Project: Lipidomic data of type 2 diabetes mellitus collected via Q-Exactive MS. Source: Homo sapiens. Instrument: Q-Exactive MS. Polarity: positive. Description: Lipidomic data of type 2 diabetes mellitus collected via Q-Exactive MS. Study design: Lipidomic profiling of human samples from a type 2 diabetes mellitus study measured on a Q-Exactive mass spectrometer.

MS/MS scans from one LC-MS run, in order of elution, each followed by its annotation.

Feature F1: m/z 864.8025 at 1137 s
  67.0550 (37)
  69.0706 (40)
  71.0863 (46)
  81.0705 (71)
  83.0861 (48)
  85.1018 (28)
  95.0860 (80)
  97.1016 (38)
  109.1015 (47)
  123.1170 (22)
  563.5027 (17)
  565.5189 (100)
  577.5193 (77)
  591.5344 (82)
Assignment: Lipid: TG 51:1 (C54H102O6, [M+NH4]+). Only the total of carbons and double bonds is known.
Peak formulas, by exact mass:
67.0550: C5H7+
69.0706: C5H9+
71.0863: C5H11+
81.0705: C6H9+
83.0861: C6H11+
85.1018: C6H13+
95.0860: C7H11+
97.1016: C7H13+
109.1015: C8H13+
123.1170: C9H15+
565.5189: C36H69O4+
577.5193: C37H69O4+

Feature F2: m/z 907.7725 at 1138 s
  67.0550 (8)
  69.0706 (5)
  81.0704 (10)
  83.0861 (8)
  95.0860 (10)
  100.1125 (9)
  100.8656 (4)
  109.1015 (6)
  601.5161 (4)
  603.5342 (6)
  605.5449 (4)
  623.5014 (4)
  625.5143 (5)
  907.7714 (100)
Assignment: Best ion formula, uncertain: C57H104NaO6+.
Peak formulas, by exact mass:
67.0550: C5H7+
69.0706: C5H9+
81.0704: C6H9+
83.0861: C6H11+
95.0860: C7H11+
109.1015: C8H13+
603.5342: C37H72NaO4+
623.5014: C39H68NaO4+
907.7714: precursor

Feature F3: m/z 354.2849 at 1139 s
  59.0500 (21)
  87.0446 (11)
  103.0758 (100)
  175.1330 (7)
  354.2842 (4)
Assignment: Ion C17H40NO6+, likely [M+NH4]+ of C17H36O6; structure open. (p = 0.95).
Peak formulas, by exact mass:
59.0500: C3H7O+
87.0446: C4H7O2+
103.0758: C5H11O2+
175.1330: C9H19O3+ (C8H21NO3 lost)
354.2842: precursor
Possible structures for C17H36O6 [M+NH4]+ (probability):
CCCCOCCOCCOCOCCOCCOCCCC: 42%
other: 58%

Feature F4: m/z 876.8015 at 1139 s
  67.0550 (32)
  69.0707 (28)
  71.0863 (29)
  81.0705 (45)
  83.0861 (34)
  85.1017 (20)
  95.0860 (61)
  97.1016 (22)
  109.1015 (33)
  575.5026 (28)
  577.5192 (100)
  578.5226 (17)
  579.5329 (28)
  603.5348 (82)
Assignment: triacylglycerol; TG 52:2; C55H102O6; [M+NH4]+. Only the total of carbons and double bonds is known.
Peak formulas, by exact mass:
67.0550: C5H7+
69.0707: C5H9+
71.0863: C5H11+
81.0705: C6H9+
83.0861: C6H11+
85.1017: C6H13+
95.0860: C7H11+
97.1016: C7H13+
109.1015: C8H13+
577.5192: C37H69O4+
603.5348: C39H71O4+

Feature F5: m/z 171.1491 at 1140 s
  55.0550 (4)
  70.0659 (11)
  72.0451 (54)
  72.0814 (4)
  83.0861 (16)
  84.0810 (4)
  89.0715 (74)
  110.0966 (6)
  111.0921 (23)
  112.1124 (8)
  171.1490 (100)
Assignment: Ion C9H19N2O+, likely [M+H]+ of C9H18N2O; structure open. (p = 0.92).
Peak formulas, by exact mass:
55.0550: C4H7+ (C5H12N2O lost)
70.0659: C4H8N+ (C5H11NO lost)
72.0451: C3H6NO+ (C6H13N lost)
72.0814: C4H10N+ (C5H9NO lost)
83.0861: C6H11+ (C3H8N2O lost)
84.0810: C5H10N+ (C4H9NO lost)
89.0715: C3H9N2O+ (C6H10 lost)
110.0966: C7H12N+ (C2H7NO lost)
111.0921: C6H11N2+ (C3H8O lost)
112.1124: C7H14N+ (C2H5NO lost)
171.1490: precursor
Possible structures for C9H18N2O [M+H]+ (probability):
3-Cyclohexyl-1,1-dimethylurea, CN(C)C(=O)NC1CCCCC1: 28%
other: 72%

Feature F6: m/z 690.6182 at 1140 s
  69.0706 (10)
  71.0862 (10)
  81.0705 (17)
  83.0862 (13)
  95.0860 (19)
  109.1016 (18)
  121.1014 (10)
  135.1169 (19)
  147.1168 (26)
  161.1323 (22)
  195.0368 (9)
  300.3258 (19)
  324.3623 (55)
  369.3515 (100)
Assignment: Level 3: CE 20:4 | C47H76O2 | [M+NH4]+. The chain is known only by its carbons and double bonds.
Peak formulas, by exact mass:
69.0706: C5H9+
71.0862: C5H11+
81.0705: C6H9+
83.0862: C6H11+
95.0860: C7H11+
109.1016: C8H13+
121.1014: C9H13+
135.1169: C10H15+
147.1168: C11H15+
161.1323: C12H17+
369.3515: C27H45+

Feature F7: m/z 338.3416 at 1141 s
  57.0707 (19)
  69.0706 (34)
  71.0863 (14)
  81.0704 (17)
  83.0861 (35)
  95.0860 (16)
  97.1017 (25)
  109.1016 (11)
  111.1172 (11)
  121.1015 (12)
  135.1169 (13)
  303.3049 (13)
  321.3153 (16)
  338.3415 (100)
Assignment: FA 22:1 amide, C22H43NO, [M+H]+ (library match). The chain is known only by its carbons and double bonds.
Peak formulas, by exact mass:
57.0707: C4H9+
69.0706: C5H9+
71.0863: C5H11+
81.0704: C6H9+
83.0861: C6H11+
95.0860: C7H11+
97.1017: C7H13+
109.1016: C8H13+
111.1172: C8H15+
121.1015: C9H13+
135.1169: C10H15+
303.3049: C22H39+ (H2O + NH3 lost)
321.3153: C22H41O+ (NH3 lost)
338.3415: precursor

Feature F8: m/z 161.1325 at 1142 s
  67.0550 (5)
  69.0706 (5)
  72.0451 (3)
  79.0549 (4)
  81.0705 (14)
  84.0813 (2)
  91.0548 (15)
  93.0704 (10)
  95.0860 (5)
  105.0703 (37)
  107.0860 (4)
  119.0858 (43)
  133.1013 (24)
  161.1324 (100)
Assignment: Composition C12H17+; not identified further. (p = 0.99).
Peak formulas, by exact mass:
67.0550: C5H7+ (C7H10 lost)
69.0706: C5H9+ (C7H8 lost)
79.0549: C6H7+ (C6H10 lost)
81.0705: C6H9+ (C6H8 lost)
91.0548: C7H7+ (C5H10 lost)
93.0704: C7H9+ (C5H8 lost)
95.0860: C7H11+ (C5H6 lost)
105.0703: C8H9+ (C4H8 lost)
107.0860: C8H11+ (C4H6 lost)
119.0858: C9H11+ (C3H6 lost)
133.1013: C10H13+ (C2H4 lost)
161.1324: precursor

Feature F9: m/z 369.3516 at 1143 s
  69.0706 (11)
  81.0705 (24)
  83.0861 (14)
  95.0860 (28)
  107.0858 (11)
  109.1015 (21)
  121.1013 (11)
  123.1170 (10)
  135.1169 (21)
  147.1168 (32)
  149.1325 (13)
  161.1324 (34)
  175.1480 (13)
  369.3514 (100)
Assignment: Composition C27H45+; not identified further. Possibly formed in the source. (p = 1.00).
Peak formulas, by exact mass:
69.0706: C5H9+
81.0705: C6H9+
83.0861: C6H11+
95.0860: C7H11+
107.0858: C8H11+
109.1015: C8H13+
121.1013: C9H13+
123.1170: C9H15+
135.1169: C10H15+
147.1168: C11H15+
149.1325: C11H17+
161.1324: C12H17+
175.1480: C13H19+ (C14H26 lost)
369.3514: precursor

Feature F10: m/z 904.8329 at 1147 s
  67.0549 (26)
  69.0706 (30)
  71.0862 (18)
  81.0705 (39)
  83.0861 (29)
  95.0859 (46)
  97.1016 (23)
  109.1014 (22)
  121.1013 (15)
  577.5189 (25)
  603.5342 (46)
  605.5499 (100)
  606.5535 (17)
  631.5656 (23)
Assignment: triacylglycerol; TG 54:2; C57H106O6; [M+NH4]+.
Peak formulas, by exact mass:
67.0549: C5H7+
69.0706: C5H9+
71.0862: C5H11+
81.0705: C6H9+
83.0861: C6H11+
95.0859: C7H11+
97.1016: C7H13+
109.1014: C8H13+
121.1013: C9H13+
577.5189: C37H69O4+

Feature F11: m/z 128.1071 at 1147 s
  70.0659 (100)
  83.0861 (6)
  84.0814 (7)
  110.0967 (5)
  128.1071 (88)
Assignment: Composition C7H14NO+; not identified further. (p = 0.99).
Peak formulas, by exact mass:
70.0659: C4H8N+ (C3H6O lost)
83.0861: C6H11+ (CH3NO lost)
84.0814: C5H10N+ (C2H4O lost)
110.0967: C7H12N+ (H2O lost)
128.1071: precursor

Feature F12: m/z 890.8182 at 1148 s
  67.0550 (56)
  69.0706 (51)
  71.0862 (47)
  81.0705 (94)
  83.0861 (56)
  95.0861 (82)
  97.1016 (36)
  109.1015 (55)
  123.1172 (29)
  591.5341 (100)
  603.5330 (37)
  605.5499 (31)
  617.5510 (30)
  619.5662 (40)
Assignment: triacylglycerol; TG 53:2; C56H104O6; [M+NH4]+. Only the total of carbons and double bonds is known.
Peak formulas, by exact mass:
67.0550: C5H7+
69.0706: C5H9+
71.0862: C5H11+
81.0705: C6H9+
83.0861: C6H11+
95.0861: C7H11+
97.1016: C7H13+
109.1015: C8H13+
123.1172: C9H15+
617.5510: C40H73O4+
619.5662: C40H75O4+
